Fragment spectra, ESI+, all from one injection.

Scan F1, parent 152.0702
strong (>30%): 92.0500 [C6H6N+] 109.0521 [C6H7NO+•] 152.0703 [C8H10NO2+ precursor]
medium (5-30%): 80.0505 93.0569 [C6H7N+•] 106.0652 [C7H8N+] 107.0729 [C7H9N+•] 108.0435 [C6H6NO+] 108.0793 110.0594 [C6H8NO+] 120.0806 122.0599 [C7H8NO+] 123.0663 125.0470 [C6H7NO2+•] 133.0516 [C8H7NO+•] 134.0585 138.0535
weak (<5%): 124.0729
Ion formula C8H10NO2+; adduct and structure open. (p = 0.99). Observed at 0.3 min.

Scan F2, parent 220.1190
strong (>30%): 148.0612 [C6H6N5+] 160.0614 [C7H6N5+] 220.1186 [C10H14N5O+ precursor]
medium (5-30%): 119.0351 [C5H3N4+] 120.0801 [C8H10N+] 134.0597 [C8H8NO+] 136.0615 [C5H6N5+] 149.0641 176.0936 [C8H10N5+] 202.1080 [C10H12N5+]
weak (<5%): 121.0519 125.0229 135.0651 161.0610 174.0929 185.0808 186.0786 187.0857
Ion formula C10H14N5O+; adduct and structure open. Likely class: Imidazopyrimidines. (p = 1.00). Observed at 0.3 min.

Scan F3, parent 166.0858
strong (>30%): 107.0728 [C7H9N+•] 120.0801 [C8H10N+] 122.0599 [C7H8NO+] 123.0671 [C7H9NO+•] 151.0626 [C8H9NO2+•] 166.0859 [C9H12NO2+ precursor]
medium (5-30%): 92.0492 [C6H6N+] 94.0656 [C6H8N+] 106.0646 [C7H8N+] 108.0440 [C6H6NO+] 109.0509 121.0864 125.0452 127.0272 133.0527 136.0382 [C7H6NO2+] 148.0735 153.0419
C9H12NO2+; most likely C9H11NO2 as [M+H]+. No structure assigned. (p = 0.77). Observed at 0.4 min.

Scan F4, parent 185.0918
strong (>30%): 95.0602 [C5H7N2+] 107.0606 [C6H7N2+] 111.0545 [C5H7N2O+] 119.0601 [C7H7N2+] 121.0757 [C7H9N2+] 149.0712 [C8H9N2O+]
medium (5-30%): 70.0661 93.0451 [C5H5N2+] 94.0527 [C5H6N2+•] 96.0765 106.0540 108.0668 122.0796 123.0564 131.0598 [C8H7N2+] 137.0742 156.0645 [C7H10NO3+] 167.0815 [C8H11N2O2+]
C8H13N2O3+; most likely C8H12N2O3 as [M+H]+. No structure assigned. Likely class: Diazines. (p = 0.99). Observed at 0.4 min.
Ranked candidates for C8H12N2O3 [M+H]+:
  4-pyrazin-2-ylbutane-1,2,3-triol, OCC(O)C(O)Cc1cnccn1 0.49
  3-[3-(hydroxymethyl)pyrazin-2-yl]propane-1,2-diol, OCc1nccnc1CC(O)CO 0.04
  other 0.47

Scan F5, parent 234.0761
strong (>30%): 108.0444 [C6H6NO+] 109.0511 [C6H7NO+•] 160.0753 [C10H10NO+] 188.0708 [C11H10NO2+]
medium (5-30%): 126.0552 [C6H8NO2+] 134.0592 [C8H8NO+] 136.0388 [C7H6NO2+] 146.0610 148.0756 [C9H10NO+] 150.0907 [C9H12NO+] 176.0690 178.0781 189.0738 190.0806 206.0803 [C11H12NO3+] 216.0669 232.0958 234.0753 [C12H12NO4+ precursor]
Ion formula C12H12NO4+; adduct and structure open. (p = 0.99). Observed at 0.4 min.

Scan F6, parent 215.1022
strong (>30%): 108.0680 [C6H8N2+•] 123.0916 [C7H11N2+] 124.0631 [C6H8N2O+•] 125.0706 [C6H9N2O+] 137.0702 [C7H9N2O+]
medium (5-30%): 95.0599 [C5H7N2+] 96.0674 107.0610 [C6H7N2+] 109.0760 [C6H9N2+] 121.0754 [C7H9N2+] 123.0574 126.0728 133.0746 138.0821 151.0878 157.0481 179.0815 [C9H11N2O2+] 187.0869
C9H15N2O4+; most likely C9H14N2O4 as [M+H]+. No structure assigned. Likely class: Diazines. (p = 0.96). Observed at 0.4 min.
Ranked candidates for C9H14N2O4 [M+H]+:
  1-(6-methylpyrazin-2-yl)butane-1,2,3,4-tetrol, Cc1cncc(C(O)C(O)C(O)CO)n1 0.20
  1-(5-methylpyrazin-2-yl)butane-1,2,3,4-tetrol, Cc1cnc(C(O)C(O)C(O)CO)cn1 0.11
  other 0.69

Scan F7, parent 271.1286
strong (>30%): 121.0759 [C7H9N2+] 132.0673 [C8H8N2+•] 133.0763 [C8H9N2+] 134.0833 [C8H10N2+•] 145.0751 [C9H9N2+] 147.0914 [C9H11N2+] 159.0917 [C10H11N2+] 161.1066 [C10H13N2+] 163.0858 [C9H11N2O+] 175.0863 [C10H11N2O+] 177.1027 [C10H13N2O+] 187.0872 [C11H11N2O+] 189.1019 [C11H13N2O+] 193.0981 217.0952 219.1125 223.1077 [C11H15N2O3+]
medium (5-30%): 237.1234
C12H19N2O5+; most likely C12H18N2O5 as [M+H]+. No structure assigned. (p = 0.93). Observed at 0.4 min.
Ranked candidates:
  OCC(O)C=Cc1cnc(CC(O)C(O)CO)cn1 as [M+H]+ 0.43
  4-[6-(2,3,4-trihydroxybutyl)pyrazin-2-yl]butane-1,2,3-triol, OCC(O)C(O)Cc1cncc(CC(O)C(O)CO)n1 as [M+H-H2O]+ 0.06
  other 0.51

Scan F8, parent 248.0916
strong (>30%): 151.0632 [C8H9NO2+•] 248.0917 [C13H14NO4+ precursor]
medium (5-30%): 147.0652 158.0954 [C11H12N+] 162.0881 176.0718 186.0907 [C12H12NO+] 188.0706 [C11H10NO2+] 190.0863 [C11H12NO2+] 202.0854 [C12H12NO2+] 203.0896 204.1007 [C12H14NO2+] 230.0804 [C13H12NO3+] 231.0881 [C13H13NO3+•]
weak (<5%): 107.0725 [C7H9N+•] 122.0605 [C7H8NO+] 143.0731 [C10H9N+•] 174.0898
C13H14NO4+; most likely C13H13NO4 as [M+H]+. No structure assigned. (p = 0.83). Observed at 0.4 min.

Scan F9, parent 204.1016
strong (>30%): 107.0728 [C7H9N+•] 204.1016 [C12H14NO2+ precursor]
medium (5-30%): 125.0459 134.0603 [C8H8NO+] 144.0804 [C10H10N+] 158.0959 [C11H12N+] 159.1023 186.0908 [C12H12NO+] 187.0984 [C12H13NO+•] 202.0853
weak (<5%): 92.0497 [C6H6N+] 108.0773 131.0710 132.0804 [C9H10N+] 145.0852 146.0967 [C10H12N+] 174.0913 [C11H12NO+] 176.1066 [C11H14NO+]
Ion formula C12H14NO2+; adduct and structure open. (p = 0.99). Observed at 0.4 min.

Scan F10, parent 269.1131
strong (>30%): 114.0549 [C5H8NO2+] 142.0858 [C7H12NO2+] 211.1071 [C10H15N2O3+]
medium (5-30%): 112.0755 [C6H10NO+] 128.0699 [C6H10NO2+] 134.0597 [C8H8NO+] 139.0857 [C7H11N2O+] 140.0703 [C7H10NO2+] 151.0853 162.0562 169.0970 [C8H13N2O2+] 183.1128 [C9H15N2O2+] 197.0921 [C9H13N2O3+] 212.1118 223.1063 [C11H15N2O3+] 269.1132 [C12H17N2O5+ precursor]
weak (<5%): 111.0910 [C6H11N2+] 193.0980
Best ion formula, uncertain: C12H17N2O5+. (p = 0.69). Observed at 0.5 min.

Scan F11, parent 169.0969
strong (>30%): 107.0601 [C6H7N2+] 108.0678 [C6H8N2+•] 118.0514 [C7H6N2+•] 119.0601 [C7H7N2+] 121.0751 [C7H9N2+]
medium (5-30%): 80.0499 [C5H6N+] 93.0444 [C5H5N2+] 94.0531 [C5H6N2+•] 95.0598 [C5H7N2+] 120.0632 122.0827 [C7H10N2+•] 123.0619 131.0603 133.0759 [C8H9N2+] 138.0767 150.0528 150.0880 151.0861 [C8H11N2O+]
Ion formula C8H13N2O2+; adduct and structure open. Likely class: Diazines. (p = 1.00). Observed at 0.5 min.

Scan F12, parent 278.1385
strong (>30%): 137.0591 [C8H9O2+] 201.0908 [C13H13O2+] 260.1274 [C15H18NO3+] 278.1381 [C15H20NO4+ precursor]
medium (5-30%): 96.0806 [C6H10N+] 119.0477 123.0441 [C7H7O2+] 149.0593 [C9H9O2+] 160.0641 165.0555 183.0782 189.0862 202.0829 216.0645 [C12H10NO3+] 218.0799 [C12H12NO3+] 232.0965 [C13H14NO3+] 232.1317 276.1235
C15H20NO4+; most likely C15H19NO4 as [M+H]+. No structure assigned. (p = 0.75). Observed at 0.5 min.

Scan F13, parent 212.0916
strong (>30%): 108.0448 [C6H6NO+] 122.0605 [C7H8NO+] 126.0546 [C6H8NO2+] 136.0749 [C8H10NO+] 152.0696 [C8H10NO2+] 166.0849
medium (5-30%): 96.0439 [C5H6NO+] 109.0499 110.0608 [C6H8NO+] 124.0384 [C6H6NO2+] 134.0623 137.0843 138.0549 [C7H8NO2+] 148.0751 [C9H10NO+] 151.0870 159.0927 210.1122 212.0929 [C10H14NO4+ precursor]
C10H14NO4+; most likely C10H13NO4 as [M+H]+. No structure assigned. (p = 0.78). Observed at 0.5 min.

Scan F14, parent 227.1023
strong (>30%): 84.0449 [C4H6NO+] 116.0700 [C5H10NO2+] 125.0703 [C6H9N2O+] 181.0968 [C9H13N2O2+]
medium (5-30%): 70.0659 [C4H8N+] 107.0581 122.0839 [C7H10N2+•] 123.0538 136.0738 137.0766 138.0781 [C7H10N2O+•] 139.0851 147.0921 [C9H11N2+] 151.0861 [C8H11N2O+] 164.0718 165.0740 180.1022 209.0916 [C10H13N2O3+]
C10H15N2O4+; most likely C10H14N2O4 as [M+H]+. No structure assigned. Likely class: Carboxylic acids and derivatives. (p = 0.96). Observed at 0.6 min.

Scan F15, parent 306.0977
strong (>30%): 246.0765 [C13H12NO4+]
medium (5-30%): 125.0699 137.0239 [C7H5O3+] 152.0699 [C8H10NO2+] 165.0542 [C9H9O3+] 178.0496 [C9H8NO3+] 190.0854 [C11H12NO2+] 202.0868 [C12H12NO2+] 206.0802 [C11H12NO3+] 209.1270 247.0800 248.0839 260.0876 262.1072 [C14H16NO4+] 288.0872 [C15H14NO5+] 304.1212 304.1667 306.1001 [C15H16NO6+ precursor]
Ion formula C15H16NO6+; adduct and structure open. (p = 0.92). Observed at 0.6 min.

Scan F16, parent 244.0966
strong (>30%): 108.0443 [C6H6NO+] 123.0439 [C7H7O2+] 244.0961 [C14H14NO3+ precursor]
medium (5-30%): 109.0506 122.0598 [C7H8NO+] 124.0472 126.0553 [C6H8NO2+] 134.0587
weak (<5%): 80.0494 95.0509 105.0341 110.0525 133.0524 137.0599 163.0391 198.0899 215.0564 242.0838
C14H14NO3+; most likely C14H13NO3 as [M+H]+. No structure assigned. (p = 0.82). Observed at 0.7 min.

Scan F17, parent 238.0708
strong (>30%): 164.0705 [C9H10NO2+] 192.0656 [C10H10NO3+]
medium (5-30%): 109.0292 [C6H5O2+] 118.0652 [C8H8N+] 122.0598 [C7H8NO+] 124.9897 125.0463 135.0440 [C8H7O2+] 136.0391 [C7H6NO2+] 136.0766 146.0592 [C9H8NO+] 146.0932 147.0443 [C9H7O2+] 148.0386 [C8H6NO2+] 163.0391 [C9H7O3+] 174.0543 [C10H8NO2+] 192.1021 193.0685
C11H12NO5+; most likely C11H11NO5 as [M+H]+. No structure assigned. (p = 0.96). Observed at 0.7 min.

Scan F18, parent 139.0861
strong (>30%): 107.0609 [C6H7N2+] 108.0681 [C6H8N2+•] 109.0756 [C6H9N2+] 121.0751 [C7H9N2+]
medium (5-30%): 80.0487 [C5H6N+] 93.0451 [C5H5N2+] 94.0644 [C6H8N+] 95.0609 [C5H7N2+] 96.0434 [C5H6NO+] 110.0583 110.0792 111.0558 [C5H7N2O+] 139.0887
weak (<5%): 81.0517 109.0526 120.0660 123.0666
C7H11N2O+; most likely C7H10N2O as [M+H]+. No structure assigned. (p = 0.93). Observed at 0.7 min.
Ranked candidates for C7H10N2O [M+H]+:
  2-(3-methylpyrazin-2-yl)ethanol, Cc1nccnc1CCO 0.08
  4-(1H-imidazol-5-yl)but-3-en-1-ol, OCCC=Cc1cnc[nH]1 0.04
  2-pyrazin-2-ylpropan-1-ol, CC(CO)c1cnccn1 0.04
  other 0.84

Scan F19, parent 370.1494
strong (>30%): 147.0436 [C9H7O2+]
medium (5-30%): 119.0487 [C8H7O+] 127.0395 [C6H7O3+] 148.0454 163.0381 [C9H7O3+] 192.0876 238.0931
weak (<5%): 91.0536 160.0779 188.0679 190.0845 192.1289 193.0886 208.0956 230.0789 239.0961 368.1387 370.1502 [C17H24NO8+ precursor]
Ion formula C17H24NO8+; adduct and structure open. (p = 0.97). Observed at 0.8 min.

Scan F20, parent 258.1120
strong (>30%): 157.0887 [C11H11N+•] 158.0961 [C11H12N+] 169.0880 [C12H11N+•] 170.0963 [C12H12N+] 184.0749 [C12H10NO+] 186.0905 [C12H12NO+] 198.0915 [C13H12NO+] 200.1067 [C13H14NO+] 216.1030 230.1172 [C14H16NO2+] 258.1118 [C15H16NO3+ precursor]
medium (5-30%): 144.0802 [C10H10N+] 160.0743 161.0800 168.0811 [C12H10N+] 173.0823 [C11H11NO+•] 199.0956 229.1094 [C14H15NO2+•]
Level 4: C15H15NO3 | [M+H]+. Observed at 0.8 min.

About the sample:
Source given for the study: food metagenome
MS platform: maXis
Extract: ethanol
Method: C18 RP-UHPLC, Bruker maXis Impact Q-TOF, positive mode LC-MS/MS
Material: food and beverage
Dataset: Global Foodomics dataset 3500
